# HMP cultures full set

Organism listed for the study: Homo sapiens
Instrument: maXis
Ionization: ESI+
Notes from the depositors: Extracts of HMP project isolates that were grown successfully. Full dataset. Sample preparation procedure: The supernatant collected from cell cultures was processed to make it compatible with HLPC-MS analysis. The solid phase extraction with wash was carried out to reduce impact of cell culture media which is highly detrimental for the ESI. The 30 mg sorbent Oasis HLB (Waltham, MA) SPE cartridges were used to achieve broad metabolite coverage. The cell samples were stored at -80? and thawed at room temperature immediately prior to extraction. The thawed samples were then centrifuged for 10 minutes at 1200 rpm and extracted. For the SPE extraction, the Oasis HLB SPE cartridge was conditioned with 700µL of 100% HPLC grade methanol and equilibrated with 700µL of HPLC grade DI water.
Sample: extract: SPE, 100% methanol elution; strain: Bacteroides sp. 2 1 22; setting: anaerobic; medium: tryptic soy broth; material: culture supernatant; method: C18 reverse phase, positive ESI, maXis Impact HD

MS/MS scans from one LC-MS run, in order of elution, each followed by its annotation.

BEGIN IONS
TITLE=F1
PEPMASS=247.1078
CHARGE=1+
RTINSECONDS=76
102.0549 12 C4H8NO2+
129.0674 13
130.0667 30
132.0798 16 C9H10N+
144.0804 21 C10H10N+
156.0803 100 C11H10N+
174.0878 19
229.0947 14
230.0827 34 C13H12NO3+
247.1072 27 C13H15N2O3+ (precursor)
END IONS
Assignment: Likely formula C13H14N2O3 ([M+H]+, ion C13H15N2O3+). Confidence 0.91.
Candidates for C13H14N2O3 [M+H]+, with the chance of each: O=C(O)C1Cc2c([nH]c3ccccc23)C(CO)N1: 0.43; 2-amino-5-(1H-indol-3-yl)-4-oxopentanoic acid, NC(CC(=O)Cc1c[nH]c2ccccc12)C(=O)O: 0.04; something else: 0.53

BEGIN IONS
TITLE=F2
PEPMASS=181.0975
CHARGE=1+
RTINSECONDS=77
109.0756 3
123.0559 3
135.0925 20 C8H11N2+
137.0712 9 C7H9N2O+
138.0790 100 C7H10N2O+•
139.0857 9 C7H11N2O+
141.9585 3
152.0932 3
163.0875 12 C9H11N2O+
181.0969 74 C9H13N2O2+ (precursor)
END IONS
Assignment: Ion formula C9H13N2O2+; adduct and structure open. Confidence 1.00.

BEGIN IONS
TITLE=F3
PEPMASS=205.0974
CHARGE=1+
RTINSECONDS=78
103.0530 8 C8H7+
114.0423 9
120.0809 100 C8H10N+
121.0819 10
131.0487 13 C9H7O+
132.0814 37 C9H10N+
146.0610 13 C9H8NO+
177.1026 24 C10H13N2O+
188.0720 16 C11H10NO2+
205.0979 76 C11H13N2O2+ (precursor)
END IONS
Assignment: Ion formula C11H13N2O2+; adduct and structure open. Confidence 1.00.

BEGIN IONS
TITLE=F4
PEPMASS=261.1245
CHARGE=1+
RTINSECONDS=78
86.0969 25 C5H12N+
107.0491 57 C7H7O+
110.0715 14
136.0761 66 C8H10NO+
154.0717 14
155.0826 23 C7H11N2O2+
157.1335 21
188.0701 29 C11H10NO2+
197.1296 14
261.1221 100 C14H17N2O3+ (precursor)
END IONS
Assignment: [M+H]+ of C14H16N2O3: cyclo(tyrosyl-prolyl), O=C1NC(Cc2ccc(O)cc2)C(=O)N2CCCC12, or an isomer much like it. Confidence 0.91.
Candidates for C14H16N2O3 [M+H]+, with the chance of each: cyclo(tyrosyl-prolyl), O=C1NC(Cc2ccc(O)cc2)C(=O)N2CCCC12: 0.91; something else: 0.09

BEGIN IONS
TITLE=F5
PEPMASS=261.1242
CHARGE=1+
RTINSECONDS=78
86.0956 9 C5H12N+
107.0489 51 C7H7O+
113.0719 9 C5H9N2O+
136.0758 51 C8H10NO+
154.0754 16
155.0794 15
188.0716 9 C11H10NO2+
205.0978 8 C11H13N2O2+
233.1276 10 C13H17N2O2+
261.1246 100 C14H17N2O3+ (precursor)
END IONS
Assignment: [M+H]+ of C14H16N2O3: cyclo(tyrosyl-prolyl), O=C1NC(Cc2ccc(O)cc2)C(=O)N2CCCC12, or an isomer much like it. Confidence 0.94.
Candidates for C14H16N2O3 [M+H]+, with the chance of each: cyclo(tyrosyl-prolyl), O=C1NC(Cc2ccc(O)cc2)C(=O)N2CCCC12: 0.94; something else: 0.06
